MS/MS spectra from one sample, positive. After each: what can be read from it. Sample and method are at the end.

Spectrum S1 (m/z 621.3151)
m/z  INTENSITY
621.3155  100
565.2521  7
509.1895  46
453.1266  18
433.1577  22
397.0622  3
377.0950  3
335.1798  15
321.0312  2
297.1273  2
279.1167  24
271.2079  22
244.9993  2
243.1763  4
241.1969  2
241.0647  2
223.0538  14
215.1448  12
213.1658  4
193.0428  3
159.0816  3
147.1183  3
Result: Peaks explained: 509.1895 C25H35O7P2+, 453.1266 C21H27O7P2+, 433.1577 C19H31O7P2+, 335.1798 C19H28O3P+, 279.1167 C15H20O3P+, 271.2079 C19H27O+. C33H51O7P2+; most likely C33H50O7P2 as [M+H]+. No structure assigned. Likely class: Benzene and substituted derivatives. Estimated probability 0.96. It comes off at 52.5 min.
Structure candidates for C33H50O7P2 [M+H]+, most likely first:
  CC(C)(C)c1ccc(OP2OCC3(CO2)COP(=O)(Oc2ccc(C(C)(C)C)cc2C(C)(C)C)OC3)c(C(C)(C)C)c1, p=30%
  CC(C)(C)c1ccc(OP2(=O)OCC3(CO2)COP(=O)(c2ccc(C(C)(C)C)cc2C(C)(C)C)OC3)c(C(C)(C)C)c1 (in silico), p=4%
  something else, p=66%

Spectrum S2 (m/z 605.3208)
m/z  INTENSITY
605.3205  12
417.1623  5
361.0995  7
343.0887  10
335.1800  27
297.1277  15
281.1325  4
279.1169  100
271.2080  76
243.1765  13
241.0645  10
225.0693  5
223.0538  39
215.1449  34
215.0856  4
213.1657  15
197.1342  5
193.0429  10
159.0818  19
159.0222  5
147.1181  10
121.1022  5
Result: Formula C33H50O6P2, ion [M+H]+. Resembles Bis (2,4-di-tert-butylphenyl) pentaerythritol diphosphite (CC(C)(C)c1ccc(OP2OCC3(CO2)COP(Oc2ccc(C(C)(C)C)cc2C(C)(C)C)OC3)c(C(C)(C)C)c1) but not peak for peak; possibly an isomer. It comes off at 52.6 min.

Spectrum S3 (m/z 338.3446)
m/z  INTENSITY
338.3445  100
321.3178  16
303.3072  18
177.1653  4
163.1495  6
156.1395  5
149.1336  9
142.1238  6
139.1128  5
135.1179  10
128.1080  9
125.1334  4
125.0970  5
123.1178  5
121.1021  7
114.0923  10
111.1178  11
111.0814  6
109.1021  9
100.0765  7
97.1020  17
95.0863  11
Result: C22H44NO+; most likely C22H43NO as [M+H]+. No structure assigned. Likely class: Fatty Acyls. Estimated probability 0.97. It comes off at 53.1 min.

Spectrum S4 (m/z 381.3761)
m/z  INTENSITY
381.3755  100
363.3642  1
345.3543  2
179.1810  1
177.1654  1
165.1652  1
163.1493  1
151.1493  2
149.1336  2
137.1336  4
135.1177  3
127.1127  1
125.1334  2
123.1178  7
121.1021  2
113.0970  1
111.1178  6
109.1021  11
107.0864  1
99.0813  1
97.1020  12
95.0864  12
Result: C25H49O2+; most likely C25H48O2 as [M+H]+. No structure assigned. Estimated probability 0.82. It comes off at 53.2 min.

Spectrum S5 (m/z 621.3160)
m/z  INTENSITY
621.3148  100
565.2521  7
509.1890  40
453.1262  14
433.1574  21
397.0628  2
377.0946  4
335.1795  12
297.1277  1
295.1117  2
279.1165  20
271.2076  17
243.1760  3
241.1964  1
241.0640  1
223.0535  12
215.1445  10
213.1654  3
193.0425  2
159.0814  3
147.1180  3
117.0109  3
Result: C33H51O7P2+; most likely C33H50O7P2 as [M+H]+. No structure assigned. Likely class: Benzene and substituted derivatives. Estimated probability 0.96. It comes off at 53.5 min.
Structure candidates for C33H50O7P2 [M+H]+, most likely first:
  CC(C)(C)c1ccc(OP2OCC3(CO2)COP(=O)(Oc2ccc(C(C)(C)C)cc2C(C)(C)C)OC3)c(C(C)(C)C)c1, p=30%
  CC(C)(C)c1ccc(OP2(=O)OCC3(CO2)COP(=O)(c2ccc(C(C)(C)C)cc2C(C)(C)C)OC3)c(C(C)(C)C)c1 (in silico), p=4%
  something else, p=66%

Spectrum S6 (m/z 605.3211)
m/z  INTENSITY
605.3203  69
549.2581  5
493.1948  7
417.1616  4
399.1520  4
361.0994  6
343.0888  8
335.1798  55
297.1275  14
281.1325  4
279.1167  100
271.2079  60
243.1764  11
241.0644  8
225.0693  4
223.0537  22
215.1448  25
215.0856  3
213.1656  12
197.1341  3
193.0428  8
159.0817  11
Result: Assigned ions: 279.1167 C15H20O3P+, 271.2079 C19H27O+. Level 2: Bis (2,4-di-tert-butylphenyl) pentaerythritol diphosphite | C33H50O6P2 | [M+H]+ | CC(C)(C)c1ccc(OP2OCC3(CO2)COP(Oc2ccc(C(C)(C)C)cc2C(C)(C)C)OC3)c(C(C)(C)C)c1. It comes off at 53.6 min.

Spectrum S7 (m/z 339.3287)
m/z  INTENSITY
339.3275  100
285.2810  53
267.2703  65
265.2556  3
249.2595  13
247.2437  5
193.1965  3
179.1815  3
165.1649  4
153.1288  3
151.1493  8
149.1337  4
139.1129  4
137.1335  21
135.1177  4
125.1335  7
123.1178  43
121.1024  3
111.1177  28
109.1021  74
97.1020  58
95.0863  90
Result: Fragments: 109.1021 C8H13+, 95.0863 C7H11+. Composition C22H43O2+; not identified further. Estimated probability 0.98. It comes off at 54.1 min.

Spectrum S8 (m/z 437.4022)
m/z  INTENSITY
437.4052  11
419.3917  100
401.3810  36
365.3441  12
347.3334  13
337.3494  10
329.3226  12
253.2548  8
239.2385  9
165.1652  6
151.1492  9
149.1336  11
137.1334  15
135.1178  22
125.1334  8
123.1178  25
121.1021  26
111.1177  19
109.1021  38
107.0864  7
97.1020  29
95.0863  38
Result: Composition C28H53O3+; not identified further. Estimated probability 0.96. It comes off at 54.2 min.

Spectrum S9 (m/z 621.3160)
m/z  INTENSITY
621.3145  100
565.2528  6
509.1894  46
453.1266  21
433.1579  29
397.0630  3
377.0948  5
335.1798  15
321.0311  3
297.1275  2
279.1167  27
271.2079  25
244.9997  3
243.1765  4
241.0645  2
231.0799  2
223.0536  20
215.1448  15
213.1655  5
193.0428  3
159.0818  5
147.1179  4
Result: C33H51O7P2+; most likely C33H50O7P2 as [M+H]+. No structure assigned. Likely class: Benzene and substituted derivatives. Estimated probability 0.96. It comes off at 54.7 min.
Structure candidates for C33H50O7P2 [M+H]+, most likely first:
  CC(C)(C)c1ccc(OP2OCC3(CO2)COP(=O)(Oc2ccc(C(C)(C)C)cc2C(C)(C)C)OC3)c(C(C)(C)C)c1, p=30%
  CC(C)(C)c1ccc(OP2(=O)OCC3(CO2)COP(=O)(c2ccc(C(C)(C)C)cc2C(C)(C)C)OC3)c(C(C)(C)C)c1 (in silico), p=4%
  something else, p=66%

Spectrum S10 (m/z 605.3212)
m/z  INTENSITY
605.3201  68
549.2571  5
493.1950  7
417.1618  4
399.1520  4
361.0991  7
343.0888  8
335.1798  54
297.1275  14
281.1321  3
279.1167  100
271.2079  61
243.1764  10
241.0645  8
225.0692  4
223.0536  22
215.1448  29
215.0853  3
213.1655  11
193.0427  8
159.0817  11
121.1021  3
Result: Assigned ions: 335.1798 C19H28O3P+, 279.1167 C15H20O3P+, 271.2079 C19H27O+. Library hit: Bis (2,4-di-tert-butylphenyl) pentaerythritol diphosphite; C33H50O6P2; [M+H]+; CC(C)(C)c1ccc(OP2OCC3(CO2)COP(Oc2ccc(C(C)(C)C)cc2C(C)(C)C)OC3)c(C(C)(C)C)c1. A positional isomer or stereoisomer could give the same spectrum. It comes off at 54.7 min.

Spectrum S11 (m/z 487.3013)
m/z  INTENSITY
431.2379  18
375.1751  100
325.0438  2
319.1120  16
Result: Fragments: 431.2379 C25H36O4P+, 375.1751 C21H28O4P+. C29H44O4P+; most likely C29H43O4P as [M+H]+. No structure assigned. Likely class: Organic phosphoric acids and derivatives. Estimated probability 0.92. It comes off at 55.2 min.
Structure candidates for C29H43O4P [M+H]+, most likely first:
  CC(C)(C)c1cc2c(c(C(C)(C)C)c1)OP(=O)(O)Oc1c(cc(C(C)(C)C)cc1C(C)(C)C)C2, p=32%
  CC(C)(C)c1ccc2c(C(C)(C)C)c1Cc1c(C(C)(C)C)ccc(c1C(C)(C)C)OP(=O)(O)O2, p=4%
  COP1(=O)Oc2c(cc(C(C)(C)C)cc2C(C)(C)C)-c2cc(C(C)(C)C)cc(C(C)(C)C)c2O1, p=4%
  CC(C)(C)c1cc2c(c(C(C)(C)C)c1)Cc1c(cc(C(C)(C)C)cc1C(C)(C)C)OP(=O)(O)O2, p=4%
  something else, p=56%

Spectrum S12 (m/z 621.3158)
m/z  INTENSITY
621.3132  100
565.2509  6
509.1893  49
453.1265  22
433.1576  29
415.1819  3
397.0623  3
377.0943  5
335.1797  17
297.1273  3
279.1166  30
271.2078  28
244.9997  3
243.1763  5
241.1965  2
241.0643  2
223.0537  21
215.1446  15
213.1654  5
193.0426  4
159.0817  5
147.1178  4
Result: C33H51O7P2+; most likely C33H50O7P2 as [M+H]+. No structure assigned. Likely class: Benzene and substituted derivatives. Estimated probability 0.96. It comes off at 55.8 min.
Structure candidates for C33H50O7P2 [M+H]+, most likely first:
  CC(C)(C)c1ccc(OP2OCC3(CO2)COP(=O)(Oc2ccc(C(C)(C)C)cc2C(C)(C)C)OC3)c(C(C)(C)C)c1, p=30%
  CC(C)(C)c1ccc(OP2(=O)OCC3(CO2)COP(=O)(c2ccc(C(C)(C)C)cc2C(C)(C)C)OC3)c(C(C)(C)C)c1 (in silico), p=4%
  something else, p=66%

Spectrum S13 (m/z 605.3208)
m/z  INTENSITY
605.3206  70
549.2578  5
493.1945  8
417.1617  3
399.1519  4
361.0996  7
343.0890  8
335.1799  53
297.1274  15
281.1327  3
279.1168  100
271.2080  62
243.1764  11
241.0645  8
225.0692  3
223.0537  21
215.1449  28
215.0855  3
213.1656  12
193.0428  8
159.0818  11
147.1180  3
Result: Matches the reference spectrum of Bis (2,4-di-tert-butylphenyl) pentaerythritol diphosphite. Formula C33H50O6P2, ion [M+H]+, structure c1cc(OP2OCC3(CO2)COP(Oc2ccc(C(C)(C)C)cc2C(C)(C)C)OC3)c(C(C)(C)C)cc1C(C)(C)C. It comes off at 55.8 min.

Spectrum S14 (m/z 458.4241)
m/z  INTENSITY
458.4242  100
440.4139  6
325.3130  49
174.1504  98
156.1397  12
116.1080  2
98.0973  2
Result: Fragments: 325.3130 C21H41O2+, 174.1504 C9H20NO2+. C27H56NO4+; most likely C27H55NO4 as [M+H]+. No structure assigned. Likely class: Fatty Acyls. Estimated probability 0.94. It comes off at 56.1 min.
Structure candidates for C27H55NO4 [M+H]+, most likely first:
  CCCCCCCCCCCCCCCCCC(=O)OC(C)CN(CC(C)O)CC(C)O (in silico), p=10%
  something else, p=90%

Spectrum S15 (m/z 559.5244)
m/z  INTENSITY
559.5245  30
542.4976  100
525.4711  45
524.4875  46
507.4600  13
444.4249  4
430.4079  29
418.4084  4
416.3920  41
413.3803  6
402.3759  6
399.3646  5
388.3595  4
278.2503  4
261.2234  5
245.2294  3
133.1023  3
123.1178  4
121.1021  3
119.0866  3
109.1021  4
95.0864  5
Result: Ion formula probably C36H67N2O2+. Estimated probability 0.81. It comes off at 56.1 min.

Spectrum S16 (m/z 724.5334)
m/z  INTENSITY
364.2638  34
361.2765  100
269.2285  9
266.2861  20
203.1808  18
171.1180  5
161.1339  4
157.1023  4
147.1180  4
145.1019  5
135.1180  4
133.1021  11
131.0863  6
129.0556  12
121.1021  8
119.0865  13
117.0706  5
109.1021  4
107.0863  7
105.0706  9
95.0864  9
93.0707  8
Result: Composition C41H75NO7P+; not identified further. Likely class: Glycerophospholipids. Estimated probability 1.00. It comes off at 56.4 min.

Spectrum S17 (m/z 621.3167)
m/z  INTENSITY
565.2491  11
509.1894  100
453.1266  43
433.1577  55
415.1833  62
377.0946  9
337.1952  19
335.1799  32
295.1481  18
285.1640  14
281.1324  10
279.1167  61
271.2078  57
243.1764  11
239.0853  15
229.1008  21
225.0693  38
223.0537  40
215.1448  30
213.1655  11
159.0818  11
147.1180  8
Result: Peaks explained: 509.1894 C25H35O7P2+, 415.1833 C20H33O5P2+, 279.1167 C15H20O3P+, 271.2078 C19H27O+. C33H51O7P2+; most likely C33H50O7P2 as [M+H]+. No structure assigned. Likely class: Benzene and substituted derivatives. Estimated probability 0.93. It comes off at 56.8 min.
Structure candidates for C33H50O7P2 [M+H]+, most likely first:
  CC(C)(C)c1ccc(OP2OCC3(CO2)COP(=O)(Oc2ccc(C(C)(C)C)cc2C(C)(C)C)OC3)c(C(C)(C)C)c1, p=30%
  CC(C)(C)c1ccc(OP2(=O)OCC3(CO2)COP(=O)(c2ccc(C(C)(C)C)cc2C(C)(C)C)OC3)c(C(C)(C)C)c1 (in silico), p=4%
  something else, p=66%

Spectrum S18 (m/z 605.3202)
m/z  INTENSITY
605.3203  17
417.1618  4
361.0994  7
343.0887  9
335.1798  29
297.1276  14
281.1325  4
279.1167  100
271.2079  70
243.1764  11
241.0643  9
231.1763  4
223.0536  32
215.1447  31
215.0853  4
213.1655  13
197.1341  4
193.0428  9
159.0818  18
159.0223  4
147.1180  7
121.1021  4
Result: Main product ions: 279.1167 C15H20O3P+, 271.2079 C19H27O+, 223.0536 C11H12O3P+. Formula C33H50O6P2, ion [M+H]+. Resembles Bis (2,4-di-tert-butylphenyl) pentaerythritol diphosphite (CC(C)(C)c1ccc(OP2OCC3(CO2)COP(Oc2ccc(C(C)(C)C)cc2C(C)(C)C)OC3)c(C(C)(C)C)c1) but not peak for peak; possibly an isomer. It comes off at 56.8 min.

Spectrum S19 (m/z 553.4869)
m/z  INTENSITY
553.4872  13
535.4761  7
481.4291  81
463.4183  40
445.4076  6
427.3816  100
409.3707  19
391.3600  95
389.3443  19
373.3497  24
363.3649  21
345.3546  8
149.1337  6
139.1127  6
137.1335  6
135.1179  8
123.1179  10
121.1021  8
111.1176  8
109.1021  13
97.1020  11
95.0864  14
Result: Fragments: 481.4291 C30H57O4+, 463.4183 C30H55O3+, 427.3816 C26H51O4+, 391.3600 C26H47O2+. Ion formula probably C34H65O5+. Estimated probability 0.60. It comes off at 57.4 min.

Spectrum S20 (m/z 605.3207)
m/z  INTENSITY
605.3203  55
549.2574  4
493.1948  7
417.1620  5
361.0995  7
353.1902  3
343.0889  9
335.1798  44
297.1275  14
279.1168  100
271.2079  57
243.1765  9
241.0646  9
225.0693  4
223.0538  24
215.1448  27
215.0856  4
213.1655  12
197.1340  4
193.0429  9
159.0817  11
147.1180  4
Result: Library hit: Bis (2,4-di-tert-butylphenyl) pentaerythritol diphosphite; C33H50O6P2; [M+H]+; CC(C)(C)c1ccc(OP2OCC3(CO2)COP(Oc2ccc(C(C)(C)C)cc2C(C)(C)C)OC3)c(C(C)(C)C)c1. It comes off at 57.9 min.

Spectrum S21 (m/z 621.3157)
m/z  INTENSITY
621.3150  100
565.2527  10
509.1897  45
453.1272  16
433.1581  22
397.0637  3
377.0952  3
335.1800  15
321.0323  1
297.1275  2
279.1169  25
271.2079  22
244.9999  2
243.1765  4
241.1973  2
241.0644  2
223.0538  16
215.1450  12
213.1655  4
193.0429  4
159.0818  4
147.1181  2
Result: Peaks explained: 509.1897 C25H35O7P2+, 453.1272 C21H27O7P2+, 433.1581 C19H31O7P2+, 279.1169 C15H20O3P+, 271.2079 C19H27O+, 223.0538 C11H12O3P+. C33H51O7P2+; most likely C33H50O7P2 as [M+H]+. No structure assigned. Likely class: Benzene and substituted derivatives. Estimated probability 0.96. It comes off at 57.9 min.
Structure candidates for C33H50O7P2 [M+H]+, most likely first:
  CC(C)(C)c1ccc(OP2OCC3(CO2)COP(=O)(Oc2ccc(C(C)(C)C)cc2C(C)(C)C)OC3)c(C(C)(C)C)c1, p=30%
  CC(C)(C)c1ccc(OP2(=O)OCC3(CO2)COP(=O)(c2ccc(C(C)(C)C)cc2C(C)(C)C)OC3)c(C(C)(C)C)c1 (in silico), p=4%
  something else, p=66%

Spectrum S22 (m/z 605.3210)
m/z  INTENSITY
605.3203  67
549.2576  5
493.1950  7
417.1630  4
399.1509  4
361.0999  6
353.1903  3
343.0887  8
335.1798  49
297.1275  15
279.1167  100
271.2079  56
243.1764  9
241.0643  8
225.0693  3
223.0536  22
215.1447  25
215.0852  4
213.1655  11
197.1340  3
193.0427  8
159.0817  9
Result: Fragments: 335.1798 C19H28O3P+, 279.1167 C15H20O3P+, 271.2079 C19H27O+, 215.1447 C15H19O+. [M+H]+, C33H50O6P2, CC(C)(C)c1ccc(OP2OCC3(CO2)COP(Oc2ccc(C(C)(C)C)cc2C(C)(C)C)OC3)c(C(C)(C)C)c1, Bis (2,4-di-tert-butylphenyl) pentaerythritol diphosphite [level 2] No standard was run, so an isomer is possible. It comes off at 58.9 min.

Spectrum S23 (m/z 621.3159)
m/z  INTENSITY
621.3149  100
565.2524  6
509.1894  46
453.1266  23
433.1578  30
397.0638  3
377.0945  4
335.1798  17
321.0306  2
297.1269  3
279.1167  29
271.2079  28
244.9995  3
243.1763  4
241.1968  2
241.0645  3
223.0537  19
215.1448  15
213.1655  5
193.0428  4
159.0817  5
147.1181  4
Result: Fragment formulas: 509.1894 C25H35O7P2+, 433.1578 C19H31O7P2+. C33H51O7P2+; most likely C33H50O7P2 as [M+H]+. No structure assigned. Likely class: Benzene and substituted derivatives. Estimated probability 0.96. It comes off at 59.0 min.
Structure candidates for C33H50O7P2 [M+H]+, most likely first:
  CC(C)(C)c1ccc(OP2OCC3(CO2)COP(=O)(Oc2ccc(C(C)(C)C)cc2C(C)(C)C)OC3)c(C(C)(C)C)c1, p=30%
  CC(C)(C)c1ccc(OP2(=O)OCC3(CO2)COP(=O)(c2ccc(C(C)(C)C)cc2C(C)(C)C)OC3)c(C(C)(C)C)c1 (in silico), p=4%
  something else, p=66%

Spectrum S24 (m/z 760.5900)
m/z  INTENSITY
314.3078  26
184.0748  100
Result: Fragment formulas: 314.3078 C19H40NO2+, 184.0748 C5H15NO4P+. C42H83NO8P+; most likely C42H82NO8P as [M+H]+. No structure assigned. Likely class: Glycerophospholipids. Estimated probability 0.98. It comes off at 59.3 min.

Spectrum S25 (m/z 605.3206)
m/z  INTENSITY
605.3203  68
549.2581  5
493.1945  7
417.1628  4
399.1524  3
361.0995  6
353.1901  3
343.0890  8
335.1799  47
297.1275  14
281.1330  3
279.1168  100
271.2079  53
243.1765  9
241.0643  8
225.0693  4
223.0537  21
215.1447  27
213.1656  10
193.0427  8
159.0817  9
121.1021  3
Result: Bis (2,4-di-tert-butylphenyl) pentaerythritol diphosphite, C33H50O6P2, [M+H]+, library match (level 2). SMILES CC(C)(C)c1ccc(OP2OCC3(CO2)COP(Oc2ccc(C(C)(C)C)cc2C(C)(C)C)OC3)c(C(C)(C)C)c1. It comes off at 60.0 min.

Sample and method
Species: Mus musculus
MS platform: LTQ Orbitrap Velos
Study design: Lipidomics of mouse dendritic cells infected with wild-type West Nile virus (NY strain), compared with mock-inoculated and untreated cells. Cells were sampled over a time course from 0 to 24 hours with two biological replicates per condition.
Preparation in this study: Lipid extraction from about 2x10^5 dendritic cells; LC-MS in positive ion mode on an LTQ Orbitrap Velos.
Sample metadata: method: lipidomics, positive mode, LTQ Orbitrap Velos; treatment: West Nile virus wild type (WNV-NY); time: 24 h; material: dendritic cells
Project: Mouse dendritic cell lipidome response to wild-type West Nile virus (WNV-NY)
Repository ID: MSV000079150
